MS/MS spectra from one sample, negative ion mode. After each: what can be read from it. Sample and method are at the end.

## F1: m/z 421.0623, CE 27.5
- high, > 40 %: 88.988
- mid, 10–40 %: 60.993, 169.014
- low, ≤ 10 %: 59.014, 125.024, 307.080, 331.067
Tentative composition C15H17O14-. (p = 0.50).
Annotated peaks: 60.993 = CHO3-; 88.988 = C2HO4-; 125.024 = C6H5O3-; 169.014 = C7H5O5-; 331.067 = C13H15O10- (C2H2O4 lost)

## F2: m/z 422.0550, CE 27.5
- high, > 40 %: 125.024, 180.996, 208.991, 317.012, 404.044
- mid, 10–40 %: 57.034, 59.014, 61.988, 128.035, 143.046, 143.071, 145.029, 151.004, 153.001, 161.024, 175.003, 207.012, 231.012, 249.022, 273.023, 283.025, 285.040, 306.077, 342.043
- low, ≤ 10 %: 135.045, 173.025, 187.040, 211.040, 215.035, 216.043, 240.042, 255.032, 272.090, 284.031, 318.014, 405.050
The ion is C18H16NO9S-. (p = 1.00).
Annotated peaks: 57.034 = C3H5O-; 59.014 = C2H3O2-; 125.024 = C6H5O3-; 128.035 = C5H6NO3-; 135.045 = C8H7O2-; 145.029 = C9H5O2-; 153.001 = C7H5O2S-; 161.024 = C9H5O3-; 180.996 = C8H5O3S-; 187.040 = C11H7O3-; 207.012 = C10H7O3S-; 208.991 = C9H5O4S-; 211.040 = C13H7O3-; 215.035 = C12H7O4-; 231.012 = C12H7O3S-; 249.022 = C12H9O4S-; 273.023 = C14H9O4S-; 317.012 = C15H9O6S-; 342.043 = C17H12NO5S- (CH4O4 lost); 404.044 = C18H14NO8S- (H2O lost)

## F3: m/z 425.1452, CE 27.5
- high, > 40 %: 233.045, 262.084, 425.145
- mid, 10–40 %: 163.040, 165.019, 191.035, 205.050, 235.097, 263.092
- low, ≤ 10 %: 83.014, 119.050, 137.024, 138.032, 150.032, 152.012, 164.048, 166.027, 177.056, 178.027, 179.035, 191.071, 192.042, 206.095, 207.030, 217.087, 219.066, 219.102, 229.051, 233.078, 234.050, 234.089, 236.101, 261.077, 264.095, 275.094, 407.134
Ion C20H25O10-, likely [M-H]- of C20H26O10; structure open. (p = 0.99).
Annotated peaks: 83.014 = C4H3O2-; 163.040 = C9H7O3-; 165.019 = C8H5O4-; 177.056 = C10H9O3-; 179.035 = C9H7O4-; 191.035 = C10H7O4-; 205.050 = C11H9O4-; 207.030 = C10H7O5-; 219.066 = C12H11O4-; 233.045 = C12H9O5-; 235.097 = C13H15O4-; 262.084 = C14H14O5-•; 425.145 = C20H25O10- (precursor)

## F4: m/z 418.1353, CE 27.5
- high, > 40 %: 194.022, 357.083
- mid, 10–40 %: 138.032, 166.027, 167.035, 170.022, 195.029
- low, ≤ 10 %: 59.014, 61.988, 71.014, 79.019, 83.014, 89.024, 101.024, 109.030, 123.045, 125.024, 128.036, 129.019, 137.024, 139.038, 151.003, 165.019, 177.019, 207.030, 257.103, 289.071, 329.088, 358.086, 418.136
C17H24NO11- fits the precursor and fragments; [M-H]- of C17H25NO11. Structure not assigned.
Annotated peaks: 128.036 = C5H6NO3-; 137.024 = C7H5O3-; 138.032 = C7H6O3-•; 166.027 = C8H6O4-•; 167.035 = C8H7O4-; 170.022 = C7H6O5-•; 194.022 = C9H6O5-•; 195.029 = C9H7O5-; 357.083 = C15H17O10- (C2H7NO lost); 418.136 = C17H24NO11- (precursor)

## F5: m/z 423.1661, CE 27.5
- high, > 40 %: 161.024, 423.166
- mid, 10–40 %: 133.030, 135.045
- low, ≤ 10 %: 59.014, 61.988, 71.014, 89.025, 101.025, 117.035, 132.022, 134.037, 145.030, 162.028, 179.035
Ion C21H27O9-, likely [M-H]- of C21H28O9; structure open. (p = 0.99).
Annotated peaks: 59.014 = C2H3O2-; 133.030 = C8H5O2-; 135.045 = C8H7O2-; 161.024 = C9H5O3-; 179.035 = C9H7O4-; 423.166 = C21H27O9- (precursor)

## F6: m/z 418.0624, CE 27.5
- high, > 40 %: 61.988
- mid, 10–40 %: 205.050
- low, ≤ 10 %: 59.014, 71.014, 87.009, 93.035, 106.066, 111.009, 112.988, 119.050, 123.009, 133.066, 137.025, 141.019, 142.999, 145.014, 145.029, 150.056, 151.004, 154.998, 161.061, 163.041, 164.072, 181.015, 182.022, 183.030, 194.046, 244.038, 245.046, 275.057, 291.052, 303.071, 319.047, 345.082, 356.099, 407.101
The ion is best explained as C15H16NO13-.
Annotated peaks: 106.066 = C7H8N-; 112.988 = C4HO4-; 141.019 = C6H5O4-; 150.056 = C8H8NO2-; 161.061 = C10H9O2-; 183.030 = C8H7O5-; 205.050 = C11H9O4-

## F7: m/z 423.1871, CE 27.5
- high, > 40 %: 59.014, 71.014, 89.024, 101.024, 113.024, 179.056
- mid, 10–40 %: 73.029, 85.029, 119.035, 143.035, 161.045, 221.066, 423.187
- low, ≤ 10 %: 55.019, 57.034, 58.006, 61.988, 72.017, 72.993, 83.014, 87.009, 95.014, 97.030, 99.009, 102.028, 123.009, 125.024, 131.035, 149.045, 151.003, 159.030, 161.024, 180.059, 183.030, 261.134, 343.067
The ion is C18H31O11-. (p = 0.96).
Annotated peaks: 59.014 = C2H3O2-; 71.014 = C3H3O2-; 72.993 = C2HO3-; 73.029 = C3H5O2-; 83.014 = C4H3O2-; 85.029 = C4H5O2-; 87.009 = C3H3O3-; 89.024 = C3H5O3-; 95.014 = C5H3O2-; 99.009 = C4H3O3-; 101.024 = C4H5O3-; 113.024 = C5H5O3-; 119.035 = C4H7O4-; 125.024 = C6H5O3-; 131.035 = C5H7O4-; 143.035 = C6H7O4-; 159.030 = C6H7O5-; 161.045 = C6H9O5-; 179.056 = C6H11O6-; 183.030 = C8H7O5-; 221.066 = C8H13O7-; 423.187 = C18H31O11- (precursor)

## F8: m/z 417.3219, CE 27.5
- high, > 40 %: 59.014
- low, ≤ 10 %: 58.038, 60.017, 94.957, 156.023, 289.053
The ion is C23H45O6-. (p = 0.93).
Annotated peaks: 59.014 = C2H3O2-

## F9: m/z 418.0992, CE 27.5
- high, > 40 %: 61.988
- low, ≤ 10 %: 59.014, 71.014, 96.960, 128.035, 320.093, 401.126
Formula only (level 4): ion C16H20NO12-; adduct uncertain.
Annotated peaks: 59.014 = C2H3O2-

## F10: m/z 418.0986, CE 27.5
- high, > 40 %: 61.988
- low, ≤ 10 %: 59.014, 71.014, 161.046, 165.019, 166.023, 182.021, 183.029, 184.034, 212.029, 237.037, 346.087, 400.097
Unknown.

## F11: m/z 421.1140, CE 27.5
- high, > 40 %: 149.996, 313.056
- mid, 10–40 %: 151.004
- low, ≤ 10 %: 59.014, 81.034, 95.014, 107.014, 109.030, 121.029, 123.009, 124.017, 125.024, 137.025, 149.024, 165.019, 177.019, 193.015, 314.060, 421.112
Ion C20H21O10-, likely [M-H]- of C20H22O10; structure open. (p = 0.97).
Annotated peaks: 125.024 = C6H5O3-; 313.056 = C13H13O9-; 421.112 = C20H21O10- (precursor)

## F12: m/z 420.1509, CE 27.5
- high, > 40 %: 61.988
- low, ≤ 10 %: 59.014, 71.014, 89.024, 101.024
Precursor ion composition C17H26NO11-; no structure assigned.
Annotated peaks: 59.014 = C2H3O2-

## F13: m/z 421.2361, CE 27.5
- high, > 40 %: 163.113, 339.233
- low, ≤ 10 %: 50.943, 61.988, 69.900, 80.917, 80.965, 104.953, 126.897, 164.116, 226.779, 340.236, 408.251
Unknown.

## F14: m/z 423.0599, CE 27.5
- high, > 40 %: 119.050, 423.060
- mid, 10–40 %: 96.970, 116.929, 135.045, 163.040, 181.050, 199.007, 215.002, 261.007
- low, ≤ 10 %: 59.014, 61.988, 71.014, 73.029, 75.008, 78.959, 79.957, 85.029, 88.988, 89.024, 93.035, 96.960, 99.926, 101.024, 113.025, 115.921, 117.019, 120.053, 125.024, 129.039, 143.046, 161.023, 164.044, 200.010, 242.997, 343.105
Ion C15H19O12S-, likely [M-H]- of C15H20O12S; structure open. (p = 0.97).
Structure candidates for C15H20O12S [M-H]-, most likely first: O=C(O)C(Cc1ccc(OS(=O)(=O)O)cc1)OC1OC(CO)C(O)C(O)C1O (in silico): 10%; O=C(OC1OC(CO)C(O)C(O)C1O)C(O)Cc1ccc(OS(=O)(=O)O)cc1 (in silico): 6%; not listed: 84%
Annotated peaks: 59.014 = C2H3O2-; 71.014 = C3H3O2-; 89.024 = C3H5O3-; 96.960 = HO4S-; 117.019 = C4H5O4-; 119.050 = C8H7O-; 135.045 = C8H7O2-; 163.040 = C9H7O3-; 181.050 = C9H9O4-; 199.007 = C8H7O4S-; 215.002 = C8H7O5S-; 261.007 = C9H9O7S-; 343.105 = C15H19O9- (SO3 lost); 423.060 = C15H19O12S- (precursor)

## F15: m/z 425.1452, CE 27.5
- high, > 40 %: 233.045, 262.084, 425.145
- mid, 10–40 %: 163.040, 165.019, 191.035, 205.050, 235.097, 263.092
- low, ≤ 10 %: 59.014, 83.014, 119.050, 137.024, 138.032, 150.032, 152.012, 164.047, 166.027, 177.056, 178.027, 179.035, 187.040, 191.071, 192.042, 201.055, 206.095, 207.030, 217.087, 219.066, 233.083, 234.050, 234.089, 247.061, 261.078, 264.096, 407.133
Ion C20H25O10-, likely [M-H]- of C20H26O10; structure open. (p = 0.99).
Annotated peaks: 83.014 = C4H3O2-; 163.040 = C9H7O3-; 165.019 = C8H5O4-; 177.056 = C10H9O3-; 179.035 = C9H7O4-; 191.035 = C10H7O4-; 205.050 = C11H9O4-; 207.030 = C10H7O5-; 219.066 = C12H11O4-; 233.045 = C12H9O5-; 235.097 = C13H15O4-; 262.084 = C14H14O5-•; 425.145 = C20H25O10- (precursor)

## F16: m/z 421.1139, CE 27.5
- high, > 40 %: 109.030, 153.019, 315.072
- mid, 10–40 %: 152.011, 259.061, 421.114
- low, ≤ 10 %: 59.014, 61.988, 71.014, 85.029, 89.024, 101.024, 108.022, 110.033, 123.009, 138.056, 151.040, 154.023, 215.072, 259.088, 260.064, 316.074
Ion C20H21O10-, likely [M-H]- of C20H22O10; structure open. Likely class: Organooxygen compounds. (p = 0.99).
Annotated peaks: 59.014 = C2H3O2-; 109.030 = C6H5O2-; 152.011 = C7H4O4-•; 153.019 = C7H5O4-; 215.072 = C13H11O3-; 259.061 = C14H11O5-; 315.072 = C13H15O9-; 421.114 = C20H21O10- (precursor)

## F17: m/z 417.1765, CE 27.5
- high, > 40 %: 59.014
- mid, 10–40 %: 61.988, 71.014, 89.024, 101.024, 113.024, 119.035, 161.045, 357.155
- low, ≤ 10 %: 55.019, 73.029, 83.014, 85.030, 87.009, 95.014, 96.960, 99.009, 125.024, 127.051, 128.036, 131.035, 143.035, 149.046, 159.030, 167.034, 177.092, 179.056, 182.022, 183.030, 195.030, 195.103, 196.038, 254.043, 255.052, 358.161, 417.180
The ion is C19H29O10-. (p = 1.00).
Annotated peaks: 59.014 = C2H3O2-; 71.014 = C3H3O2-; 73.029 = C3H5O2-; 85.030 = C4H5O2-; 89.024 = C3H5O3-; 101.024 = C4H5O3-; 113.024 = C5H5O3-; 119.035 = C4H7O4-; 161.045 = C6H9O5-; 177.092 = C11H13O2-; 179.056 = C6H11O6-; 357.155 = C17H25O8- (C2H4O2 lost); 417.180 = C19H29O10- (precursor)

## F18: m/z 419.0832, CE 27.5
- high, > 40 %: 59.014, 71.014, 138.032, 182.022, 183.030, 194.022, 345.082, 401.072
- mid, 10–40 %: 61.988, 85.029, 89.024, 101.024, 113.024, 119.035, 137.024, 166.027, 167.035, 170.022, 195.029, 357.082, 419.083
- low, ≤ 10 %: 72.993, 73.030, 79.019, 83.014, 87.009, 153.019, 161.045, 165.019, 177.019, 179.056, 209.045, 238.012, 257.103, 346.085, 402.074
Tentative composition C16H19O13-. (p = 0.83).
Annotated peaks: 59.014 = C2H3O2-; 71.014 = C3H3O2-; 72.993 = C2HO3-; 73.030 = C3H5O2-; 79.019 = C5H3O-; 83.014 = C4H3O2-; 85.029 = C4H5O2-; 87.009 = C3H3O3-; 89.024 = C3H5O3-; 101.024 = C4H5O3-; 113.024 = C5H5O3-; 119.035 = C4H7O4-; 137.024 = C7H5O3-; 138.032 = C7H6O3-•; 153.019 = C7H5O4-; 161.045 = C6H9O5-; 165.019 = C8H5O4-; 166.027 = C8H6O4-•; 167.035 = C8H7O4-; 170.022 = C7H6O5-•; 177.019 = C9H5O4-; 179.056 = C6H11O6-; 182.022 = C8H6O5-•; 183.030 = C8H7O5-; 194.022 = C9H6O5-•; 195.029 = C9H7O5-; 257.103 = C12H17O6-; 345.082 = C14H17O10- (C2H2O3 lost); 357.082 = C15H17O10- (CH2O3 lost); 401.072 = C16H17O12- (H2O lost); 419.083 = C16H19O13- (precursor)

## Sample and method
Study organism: Pleuropterus multiflorus
Mass spectrometer: Q Exactive
Study: Reference metabolome of Pleuropterus multiflorus, several tissues, redundant spectra removed
